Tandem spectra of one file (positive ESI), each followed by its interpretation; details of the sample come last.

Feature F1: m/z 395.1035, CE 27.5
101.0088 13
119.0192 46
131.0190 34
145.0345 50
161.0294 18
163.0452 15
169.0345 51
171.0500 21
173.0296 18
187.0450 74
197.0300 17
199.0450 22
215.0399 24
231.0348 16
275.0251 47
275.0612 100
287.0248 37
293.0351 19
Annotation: Not annotated.

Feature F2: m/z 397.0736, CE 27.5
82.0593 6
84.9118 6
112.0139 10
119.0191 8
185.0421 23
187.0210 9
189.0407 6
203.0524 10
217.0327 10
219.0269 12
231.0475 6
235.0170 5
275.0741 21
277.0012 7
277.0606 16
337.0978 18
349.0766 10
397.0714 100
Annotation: Unassigned.

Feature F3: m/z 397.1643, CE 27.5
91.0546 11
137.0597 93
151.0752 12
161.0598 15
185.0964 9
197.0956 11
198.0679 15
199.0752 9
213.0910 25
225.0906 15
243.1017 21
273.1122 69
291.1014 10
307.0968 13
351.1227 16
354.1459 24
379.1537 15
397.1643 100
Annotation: Ion formula C23H25O6+; adduct and structure open. (p = 0.98).
Assigned peaks: 397.1643 = C23H25O6+ (precursor) | 379.1537 = C23H23O5+ loss of H2O | 354.1459 = C21H22O5+• | 351.1227 = C21H19O5+ loss of C2H6O | 307.0968 = C19H15O4+ loss of C4H10O2 | 291.1014 = C19H15O3+ | 273.1122 = C16H17O4+ | 243.1017 = C15H15O3+ | 225.0906 = C15H13O2+ | 213.0910 = C14H13O2+ | 199.0752 = C13H11O2+ | 198.0679 = C13H10O2+• | 197.0956 = C14H13O+ | 185.0964 = C13H13O+ | 161.0598 = C10H9O2+ | 151.0752 = C9H11O2+ | 137.0597 = C8H9O2+ | 91.0546 = C7H7+

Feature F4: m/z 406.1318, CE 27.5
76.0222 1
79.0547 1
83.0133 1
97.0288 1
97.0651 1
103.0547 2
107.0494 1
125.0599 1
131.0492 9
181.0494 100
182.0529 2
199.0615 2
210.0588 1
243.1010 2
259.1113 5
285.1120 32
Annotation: Not annotated.

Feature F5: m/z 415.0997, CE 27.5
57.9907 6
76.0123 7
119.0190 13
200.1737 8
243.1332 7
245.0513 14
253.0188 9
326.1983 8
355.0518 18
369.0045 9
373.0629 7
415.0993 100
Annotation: Unassigned.

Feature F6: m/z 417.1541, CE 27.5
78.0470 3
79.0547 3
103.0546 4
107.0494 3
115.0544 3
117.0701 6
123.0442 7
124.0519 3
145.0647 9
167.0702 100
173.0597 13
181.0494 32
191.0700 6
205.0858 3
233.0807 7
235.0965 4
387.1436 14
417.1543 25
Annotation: Ion formula C22H25O8+; adduct and structure open. Likely class: Furanoid lignans. (p = 0.99).
Assigned peaks: 417.1543 = C22H25O8+ (precursor) | 387.1436 = C21H23O7+ loss of CH2O | 233.0807 = C13H13O4+ | 191.0700 = C11H11O3+ | 181.0494 = C9H9O4+ | 173.0597 = C11H9O2+ | 167.0702 = C9H11O3+ | 145.0647 = C10H9O+ | 123.0442 = C7H7O2+ | 117.0701 = C9H9+
Structure candidates for C22H26O9 [M+H-H2O]+, most likely first: Ciwujiatone, COc1cc(C(=O)C2COC(c3cc(OC)c(O)c(OC)c3)C2CO)cc(OC)c1O 0.34 | something else 0.66

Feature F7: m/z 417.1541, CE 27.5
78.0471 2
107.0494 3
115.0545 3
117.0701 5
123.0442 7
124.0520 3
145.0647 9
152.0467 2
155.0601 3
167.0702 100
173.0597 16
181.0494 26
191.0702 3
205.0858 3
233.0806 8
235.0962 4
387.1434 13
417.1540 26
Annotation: Ion formula C22H25O8+; adduct and structure open. Likely class: Furanoid lignans. (p = 0.99).
Assigned peaks: 417.1540 = C22H25O8+ (precursor) | 387.1434 = C21H23O7+ loss of CH2O | 233.0806 = C13H13O4+ | 181.0494 = C9H9O4+ | 173.0597 = C11H9O2+ | 167.0702 = C9H11O3+ | 145.0647 = C10H9O+ | 123.0442 = C7H7O2+ | 117.0701 = C9H9+
Structure candidates for C22H26O9 [M+H-H2O]+, most likely first: Ciwujiatone, COc1cc(C(=O)C2COC(c3cc(OC)c(O)c(OC)c3)C2CO)cc(OC)c1O 0.34 | something else 0.66

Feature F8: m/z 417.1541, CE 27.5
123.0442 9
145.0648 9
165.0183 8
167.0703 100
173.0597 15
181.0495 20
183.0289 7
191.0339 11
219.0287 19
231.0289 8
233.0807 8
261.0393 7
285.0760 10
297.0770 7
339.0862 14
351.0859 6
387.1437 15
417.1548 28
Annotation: Ion formula C22H25O8+; adduct and structure open. (p = 0.99).
Assigned peaks: 417.1548 = C22H25O8+ (precursor) | 387.1437 = C21H23O7+ loss of CH2O | 351.0859 = C20H15O6+ loss of C2H10O2 | 339.0862 = C19H15O6+ loss of C3H10O2 | 285.0760 = C16H13O5+ | 261.0393 = C13H9O6+ | 233.0807 = C13H13O4+ | 231.0289 = C12H7O5+ | 219.0287 = C11H7O5+ | 191.0339 = C10H7O4+ | 183.0289 = C8H7O5+ | 181.0495 = C9H9O4+ | 173.0597 = C11H9O2+ | 167.0703 = C9H11O3+ | 165.0183 = C8H5O4+ | 145.0648 = C10H9O+ | 123.0442 = C7H7O2+
Structure candidates for C22H26O9 [M+H-H2O]+, most likely first: Ciwujiatone, COc1cc(C(=O)C2COC(c3cc(OC)c(O)c(OC)c3)C2CO)cc(OC)c1O 0.33 | something else 0.67

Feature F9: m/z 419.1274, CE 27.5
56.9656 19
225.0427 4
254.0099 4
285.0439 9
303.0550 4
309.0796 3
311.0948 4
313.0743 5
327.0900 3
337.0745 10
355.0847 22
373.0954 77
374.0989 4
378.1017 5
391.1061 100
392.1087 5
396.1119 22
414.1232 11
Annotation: No confident match or formula.

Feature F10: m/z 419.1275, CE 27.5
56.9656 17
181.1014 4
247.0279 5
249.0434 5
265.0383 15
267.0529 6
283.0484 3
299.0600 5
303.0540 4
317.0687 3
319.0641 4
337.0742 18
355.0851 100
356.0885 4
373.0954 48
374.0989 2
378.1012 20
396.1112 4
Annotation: No annotation.

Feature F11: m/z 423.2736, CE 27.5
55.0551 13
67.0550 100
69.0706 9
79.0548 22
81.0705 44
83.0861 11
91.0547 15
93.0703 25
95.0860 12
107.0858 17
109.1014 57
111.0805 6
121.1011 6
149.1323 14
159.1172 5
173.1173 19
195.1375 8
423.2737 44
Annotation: Ion formula C24H39O6+; adduct and structure open. Likely class: Fatty Acyls. (p = 0.98).
Assigned peaks: 423.2737 = C24H39O6+ (precursor) | 195.1375 = C12H19O2+ | 173.1173 = C9H17O3+ | 159.1172 = C12H15+ | 149.1323 = C11H17+ | 121.1011 = C9H13+ | 111.0805 = C7H11O+ | 109.1014 = C8H13+ | 107.0858 = C8H11+ | 95.0860 = C7H11+ | 93.0703 = C7H9+ | 91.0547 = C7H7+ | 83.0861 = C6H11+ | 81.0705 = C6H9+ | 79.0548 = C6H7+ | 69.0706 = C5H9+ | 67.0550 = C5H7+ | 55.0551 = C4H7+

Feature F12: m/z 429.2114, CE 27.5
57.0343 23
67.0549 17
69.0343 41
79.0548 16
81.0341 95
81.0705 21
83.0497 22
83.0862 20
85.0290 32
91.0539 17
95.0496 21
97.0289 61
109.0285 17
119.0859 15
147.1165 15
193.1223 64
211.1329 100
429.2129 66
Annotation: Ion formula C21H33O9+; adduct and structure open. (p = 0.99).
Assigned peaks: 429.2129 = C21H33O9+ (precursor) | 211.1329 = C12H19O3+ | 193.1223 = C12H17O2+ | 147.1165 = C11H15+ | 119.0859 = C9H11+ | 109.0285 = C6H5O2+ | 97.0289 = C5H5O2+ | 95.0496 = C6H7O+ | 91.0539 = C7H7+ | 85.0290 = C4H5O2+ | 83.0862 = C6H11+ | 83.0497 = C5H7O+ | 81.0705 = C6H9+ | 81.0341 = C5H5O+ | 79.0548 = C6H7+ | 69.0343 = C4H5O+ | 67.0549 = C5H7+ | 57.0343 = C3H5O+

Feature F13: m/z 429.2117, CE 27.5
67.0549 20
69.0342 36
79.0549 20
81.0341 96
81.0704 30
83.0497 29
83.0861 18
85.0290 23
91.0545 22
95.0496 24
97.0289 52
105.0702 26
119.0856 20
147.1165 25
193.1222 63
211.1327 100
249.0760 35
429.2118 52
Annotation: Ion formula C21H33O9+; adduct and structure open. (p = 0.99).
Assigned peaks: 429.2118 = C21H33O9+ (precursor) | 211.1327 = C12H19O3+ | 193.1222 = C12H17O2+ | 147.1165 = C11H15+ | 119.0856 = C9H11+ | 105.0702 = C8H9+ | 97.0289 = C5H5O2+ | 95.0496 = C6H7O+ | 91.0545 = C7H7+ | 85.0290 = C4H5O2+ | 83.0861 = C6H11+ | 83.0497 = C5H7O+ | 81.0704 = C6H9+ | 81.0341 = C5H5O+ | 79.0549 = C6H7+ | 69.0342 = C4H5O+ | 67.0549 = C5H7+

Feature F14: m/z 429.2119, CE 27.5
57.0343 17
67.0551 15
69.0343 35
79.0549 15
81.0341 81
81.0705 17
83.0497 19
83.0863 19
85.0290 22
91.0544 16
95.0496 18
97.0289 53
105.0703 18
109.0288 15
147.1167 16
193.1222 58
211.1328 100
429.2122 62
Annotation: Ion formula C21H33O9+; adduct and structure open. (p = 0.99).
Assigned peaks: 429.2122 = C21H33O9+ (precursor) | 211.1328 = C12H19O3+ | 193.1222 = C12H17O2+ | 147.1167 = C11H15+ | 109.0288 = C6H5O2+ | 105.0703 = C8H9+ | 97.0289 = C5H5O2+ | 95.0496 = C6H7O+ | 91.0544 = C7H7+ | 85.0290 = C4H5O2+ | 83.0863 = C6H11+ | 83.0497 = C5H7O+ | 81.0705 = C6H9+ | 81.0341 = C5H5O+ | 79.0549 = C6H7+ | 69.0343 = C4H5O+ | 67.0551 = C5H7+ | 57.0343 = C3H5O+

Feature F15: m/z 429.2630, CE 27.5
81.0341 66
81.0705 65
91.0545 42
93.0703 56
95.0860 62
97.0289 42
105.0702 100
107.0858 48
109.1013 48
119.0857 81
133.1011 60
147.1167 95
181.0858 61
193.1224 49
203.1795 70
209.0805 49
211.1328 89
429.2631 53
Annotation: Formula only (level 4): ion C26H37O5+; adduct uncertain.
Assigned peaks: 429.2631 = C26H37O5+ (precursor) | 211.1328 = C12H19O3+ | 209.0805 = C11H13O4+ | 203.1795 = C15H23+ | 193.1224 = C12H17O2+ | 181.0858 = C10H13O3+ | 147.1167 = C11H15+ | 133.1011 = C10H13+ | 119.0857 = C9H11+ | 109.1013 = C8H13+ | 107.0858 = C8H11+ | 105.0702 = C8H9+ | 97.0289 = C5H5O2+ | 95.0860 = C7H11+ | 93.0703 = C7H9+ | 91.0545 = C7H7+ | 81.0705 = C6H9+ | 81.0341 = C5H5O+

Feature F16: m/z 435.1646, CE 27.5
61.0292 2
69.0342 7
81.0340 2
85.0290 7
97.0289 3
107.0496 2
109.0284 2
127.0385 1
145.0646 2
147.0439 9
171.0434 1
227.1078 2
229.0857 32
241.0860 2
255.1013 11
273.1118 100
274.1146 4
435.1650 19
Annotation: Ion C22H27O9+, likely [M+H]+ of C22H26O9; structure open. (p = 0.71).
Assigned peaks: 435.1650 = C22H27O9+ (precursor) | 273.1118 = C16H17O4+ | 255.1013 = C16H15O3+ | 229.0857 = C14H13O3+ | 147.0439 = C9H7O2+ | 85.0290 = C4H5O2+ | 69.0342 = C4H5O+

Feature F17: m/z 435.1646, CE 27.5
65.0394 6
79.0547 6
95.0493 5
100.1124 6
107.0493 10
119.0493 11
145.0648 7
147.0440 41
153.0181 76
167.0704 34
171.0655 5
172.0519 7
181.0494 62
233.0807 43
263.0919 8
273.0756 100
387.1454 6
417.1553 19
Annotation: Ion C22H27O9+, likely [M+H]+ of C22H26O9; structure open. Likely class: Furanoid lignans. (p = 0.99).
Assigned peaks: 417.1553 = C22H25O8+ loss of H2O | 273.0756 = C15H13O5+ | 263.0919 = C14H15O5+ | 233.0807 = C13H13O4+ | 181.0494 = C9H9O4+ | 171.0655 = C8H11O4+ | 167.0704 = C9H11O3+ | 153.0181 = C7H5O4+ | 147.0440 = C9H7O2+ | 145.0648 = C10H9O+ | 119.0493 = C8H7O+ | 107.0493 = C7H7O+ | 95.0493 = C6H7O+ | 79.0547 = C6H7+ | 65.0394 = C5H5+
Structure candidates for C22H26O9 [M+H]+, most likely first: Ciwujiatone, COc1cc(C(=O)C2COC(c3cc(OC)c(O)c(OC)c3)C2CO)cc(OC)c1O 0.49 | something else 0.51

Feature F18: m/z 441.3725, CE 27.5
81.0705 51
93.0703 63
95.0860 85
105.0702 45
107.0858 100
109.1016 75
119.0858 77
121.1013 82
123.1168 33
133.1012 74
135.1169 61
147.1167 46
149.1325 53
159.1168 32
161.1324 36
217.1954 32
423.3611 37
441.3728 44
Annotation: Ion formula C30H49O2+; adduct and structure open. Likely class: Prenol lipids. (p = 1.00).
Assigned peaks: 441.3728 = C30H49O2+ (precursor) | 217.1954 = C16H25+ | 161.1324 = C12H17+ | 159.1168 = C12H15+ | 149.1325 = C11H17+ | 147.1167 = C11H15+ | 135.1169 = C10H15+ | 133.1012 = C10H13+ | 123.1168 = C9H15+ | 121.1013 = C9H13+ | 119.0858 = C9H11+ | 109.1016 = C8H13+ | 107.0858 = C8H11+ | 105.0702 = C8H9+ | 95.0860 = C7H11+ | 93.0703 = C7H9+ | 81.0705 = C6H9+
Structure candidates for C30H48O2 [M+H]+, most likely first: allobetulone, CC1(C)CCC23CCC4(C)C(CCC5C6(C)CCC(=O)C(C)(C)C6CCC54C)C2C1OC3 0.08 | Betulinaldehyde, C=C(C)C1CCC2(C=O)CCC3(C)C(CCC4C5(C)CCC(O)C(C)(C)C5CCC43C)C12 0.04 | CC1(C)CCC23CCC4(C)C(CCC5C6(C)C(=O)CCC(C)(C)C6CCC54C)C2C1OC3 0.04 | C=C(C=O)C1CCC2(C)CCC3(C)C(CCC4C5(C)CCC(O)C(C)(C)C5CCC43C)C12 0.03 | something else 0.81

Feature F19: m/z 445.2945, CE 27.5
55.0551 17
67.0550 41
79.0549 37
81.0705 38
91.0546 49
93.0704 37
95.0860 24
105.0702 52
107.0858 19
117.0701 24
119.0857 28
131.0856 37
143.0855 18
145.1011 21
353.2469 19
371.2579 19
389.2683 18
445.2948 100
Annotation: Ion formula C27H41O5+; adduct and structure open. (p = 0.99).
Assigned peaks: 445.2948 = C27H41O5+ (precursor) | 389.2683 = C24H37O4+ loss of C3H4O | 371.2579 = C24H35O3+ loss of C3H6O2 | 353.2469 = C24H33O2+ loss of C3H8O3 | 145.1011 = C11H13+ | 143.0855 = C11H11+ | 131.0856 = C10H11+ | 119.0857 = C9H11+ | 117.0701 = C9H9+ | 107.0858 = C8H11+ | 105.0702 = C8H9+ | 95.0860 = C7H11+ | 93.0704 = C7H9+ | 91.0546 = C7H7+ | 81.0705 = C6H9+ | 79.0549 = C6H7+ | 67.0550 = C5H7+ | 55.0551 = C4H7+

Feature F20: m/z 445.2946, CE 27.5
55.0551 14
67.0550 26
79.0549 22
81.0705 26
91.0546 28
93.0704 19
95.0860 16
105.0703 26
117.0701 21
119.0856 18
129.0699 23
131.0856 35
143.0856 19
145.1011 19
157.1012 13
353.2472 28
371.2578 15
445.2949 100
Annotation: Ion formula C27H41O5+; adduct and structure open. (p = 0.99).
Assigned peaks: 445.2949 = C27H41O5+ (precursor) | 371.2578 = C24H35O3+ loss of C3H6O2 | 353.2472 = C24H33O2+ loss of C3H8O3 | 157.1012 = C12H13+ | 145.1011 = C11H13+ | 143.0856 = C11H11+ | 131.0856 = C10H11+ | 129.0699 = C10H9+ | 119.0856 = C9H11+ | 117.0701 = C9H9+ | 105.0703 = C8H9+ | 95.0860 = C7H11+ | 93.0704 = C7H9+ | 91.0546 = C7H7+ | 81.0705 = C6H9+ | 79.0549 = C6H7+ | 67.0550 = C5H7+ | 55.0551 = C4H7+

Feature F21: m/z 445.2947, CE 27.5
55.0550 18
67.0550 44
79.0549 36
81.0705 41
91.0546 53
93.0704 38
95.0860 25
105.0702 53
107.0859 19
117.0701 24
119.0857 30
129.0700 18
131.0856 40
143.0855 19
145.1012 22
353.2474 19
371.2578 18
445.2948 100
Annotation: Ion formula C27H41O5+; adduct and structure open. (p = 0.99).
Assigned peaks: 445.2948 = C27H41O5+ (precursor) | 371.2578 = C24H35O3+ loss of C3H6O2 | 353.2474 = C24H33O2+ loss of C3H8O3 | 145.1012 = C11H13+ | 143.0855 = C11H11+ | 131.0856 = C10H11+ | 129.0700 = C10H9+ | 119.0857 = C9H11+ | 117.0701 = C9H9+ | 107.0859 = C8H11+ | 105.0702 = C8H9+ | 95.0860 = C7H11+ | 93.0704 = C7H9+ | 91.0546 = C7H7+ | 81.0705 = C6H9+ | 79.0549 = C6H7+ | 67.0550 = C5H7+ | 55.0550 = C4H7+

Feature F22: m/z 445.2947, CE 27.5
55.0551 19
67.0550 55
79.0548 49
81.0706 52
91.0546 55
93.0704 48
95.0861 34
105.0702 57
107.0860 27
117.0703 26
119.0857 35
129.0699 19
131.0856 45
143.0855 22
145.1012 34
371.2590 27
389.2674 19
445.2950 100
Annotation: Ion formula C27H41O5+; adduct and structure open. (p = 0.99).
Assigned peaks: 445.2950 = C27H41O5+ (precursor) | 371.2590 = C24H35O3+ loss of C3H6O2 | 145.1012 = C11H13+ | 143.0855 = C11H11+ | 131.0856 = C10H11+ | 129.0699 = C10H9+ | 119.0857 = C9H11+ | 117.0703 = C9H9+ | 107.0860 = C8H11+ | 105.0702 = C8H9+ | 95.0861 = C7H11+ | 93.0704 = C7H9+ | 91.0546 = C7H7+ | 81.0706 = C6H9+ | 79.0548 = C6H7+ | 67.0550 = C5H7+ | 55.0551 = C4H7+

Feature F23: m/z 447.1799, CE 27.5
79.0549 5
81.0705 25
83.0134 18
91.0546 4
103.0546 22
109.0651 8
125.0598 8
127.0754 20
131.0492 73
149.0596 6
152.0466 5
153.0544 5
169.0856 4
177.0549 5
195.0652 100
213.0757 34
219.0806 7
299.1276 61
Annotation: Best ion formula, uncertain: C27H27O6+. (p = 0.73).
Assigned peaks: 299.1276 = C18H19O4+ | 219.0806 = C16H11O+ | 213.0757 = C10H13O5+ | 195.0652 = C10H11O4+ | 177.0549 = C10H9O3+ | 153.0544 = C8H9O3+ | 149.0596 = C9H9O2+ | 131.0492 = C9H7O+ | 127.0754 = C7H11O2+ | 125.0598 = C7H9O2+ | 109.0651 = C7H9O+ | 103.0546 = C8H7+ | 83.0134 = C4H3O2+ | 81.0705 = C6H9+ | 79.0549 = C6H7+

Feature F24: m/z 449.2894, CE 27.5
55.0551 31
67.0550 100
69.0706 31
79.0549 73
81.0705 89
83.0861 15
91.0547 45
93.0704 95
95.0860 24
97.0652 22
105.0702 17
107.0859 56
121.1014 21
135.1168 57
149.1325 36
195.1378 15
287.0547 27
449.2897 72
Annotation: Ion formula C26H41O6+; adduct and structure open. (p = 0.99).
Assigned peaks: 449.2897 = C26H41O6+ (precursor) | 195.1378 = C12H19O2+ | 149.1325 = C11H17+ | 135.1168 = C10H15+ | 121.1014 = C9H13+ | 107.0859 = C8H11+ | 105.0702 = C8H9+ | 97.0652 = C6H9O+ | 95.0860 = C7H11+ | 93.0704 = C7H9+ | 91.0547 = C7H7+ | 83.0861 = C6H11+ | 81.0705 = C6H9+ | 79.0549 = C6H7+ | 69.0706 = C5H9+ | 67.0550 = C5H7+ | 55.0551 = C4H7+

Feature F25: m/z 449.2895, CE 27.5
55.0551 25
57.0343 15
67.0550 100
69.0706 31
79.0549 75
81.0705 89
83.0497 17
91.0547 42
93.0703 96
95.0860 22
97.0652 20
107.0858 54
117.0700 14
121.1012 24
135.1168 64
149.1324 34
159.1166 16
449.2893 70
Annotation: Ion formula C26H41O6+; adduct and structure open. (p = 0.99).
Assigned peaks: 449.2893 = C26H41O6+ (precursor) | 159.1166 = C12H15+ | 149.1324 = C11H17+ | 135.1168 = C10H15+ | 121.1012 = C9H13+ | 117.0700 = C9H9+ | 107.0858 = C8H11+ | 97.0652 = C6H9O+ | 95.0860 = C7H11+ | 93.0703 = C7H9+ | 91.0547 = C7H7+ | 83.0497 = C5H7O+ | 81.0705 = C6H9+ | 79.0549 = C6H7+ | 69.0706 = C5H9+ | 67.0550 = C5H7+ | 57.0343 = C3H5O+ | 55.0551 = C4H7+

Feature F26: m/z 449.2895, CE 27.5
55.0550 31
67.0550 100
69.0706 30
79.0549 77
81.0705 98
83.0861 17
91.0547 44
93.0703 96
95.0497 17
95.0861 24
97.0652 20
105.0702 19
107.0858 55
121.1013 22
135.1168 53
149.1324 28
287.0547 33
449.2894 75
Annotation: Ion formula C26H41O6+; adduct and structure open. (p = 0.99).
Assigned peaks: 449.2894 = C26H41O6+ (precursor) | 149.1324 = C11H17+ | 135.1168 = C10H15+ | 121.1013 = C9H13+ | 107.0858 = C8H11+ | 105.0702 = C8H9+ | 97.0652 = C6H9O+ | 95.0861 = C7H11+ | 95.0497 = C6H7O+ | 93.0703 = C7H9+ | 91.0547 = C7H7+ | 83.0861 = C6H11+ | 81.0705 = C6H9+ | 79.0549 = C6H7+ | 69.0706 = C5H9+ | 67.0550 = C5H7+ | 55.0550 = C4H7+

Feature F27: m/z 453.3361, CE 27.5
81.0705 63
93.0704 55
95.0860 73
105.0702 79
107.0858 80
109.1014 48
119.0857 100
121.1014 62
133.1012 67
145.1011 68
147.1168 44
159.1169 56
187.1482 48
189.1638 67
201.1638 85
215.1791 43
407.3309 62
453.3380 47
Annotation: Ion formula C30H45O3+; adduct and structure open. Likely class: Prenol lipids. (p = 1.00).
Assigned peaks: 453.3380 = C30H45O3+ (precursor) | 407.3309 = C29H43O+ loss of CH2O2 | 215.1791 = C16H23+ | 201.1638 = C15H21+ | 189.1638 = C14H21+ | 187.1482 = C14H19+ | 159.1169 = C12H15+ | 147.1168 = C11H15+ | 145.1011 = C11H13+ | 133.1012 = C10H13+ | 121.1014 = C9H13+ | 119.0857 = C9H11+ | 109.1014 = C8H13+ | 107.0858 = C8H11+ | 105.0702 = C8H9+ | 95.0860 = C7H11+ | 93.0704 = C7H9+ | 81.0705 = C6H9+

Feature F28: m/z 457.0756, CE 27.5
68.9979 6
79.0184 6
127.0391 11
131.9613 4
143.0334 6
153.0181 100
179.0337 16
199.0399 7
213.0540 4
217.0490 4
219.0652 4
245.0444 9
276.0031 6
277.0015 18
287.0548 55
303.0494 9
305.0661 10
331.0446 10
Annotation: Ion C22H17O11+, likely [M+H]+ of C22H16O11; structure open. (p = 0.91).
Assigned peaks: 331.0446 = C16H11O8+ | 305.0661 = C15H13O7+ | 303.0494 = C15H11O7+ | 287.0548 = C15H11O6+ | 245.0444 = C13H9O5+ | 219.0652 = C12H11O4+ | 217.0490 = C12H9O4+ | 213.0540 = C13H9O3+ | 199.0399 = C12H7O3+ | 179.0337 = C9H7O4+ | 153.0181 = C7H5O4+ | 143.0334 = C6H7O4+ | 127.0391 = C6H7O3+ | 79.0184 = C5H3O+ | 68.9979 = C3HO2+

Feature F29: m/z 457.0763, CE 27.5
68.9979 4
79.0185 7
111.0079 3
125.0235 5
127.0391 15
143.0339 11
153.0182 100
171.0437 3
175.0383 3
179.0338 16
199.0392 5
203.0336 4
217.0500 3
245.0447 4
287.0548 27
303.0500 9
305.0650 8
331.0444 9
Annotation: Ion formula C22H17O11+; adduct and structure open. (p = 0.98).
Assigned peaks: 331.0444 = C16H11O8+ | 305.0650 = C15H13O7+ | 303.0500 = C15H11O7+ | 287.0548 = C15H11O6+ | 199.0392 = C12H7O3+ | 179.0338 = C9H7O4+ | 153.0182 = C7H5O4+ | 143.0339 = C6H7O4+ | 127.0391 = C6H7O3+ | 125.0235 = C6H5O3+ | 79.0185 = C5H3O+

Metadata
Species named by the depositors: Morella rubra
MS platform: Q Exactive
Project: Reference metabolome of Morella rubra, several tissues, redundant spectra removed
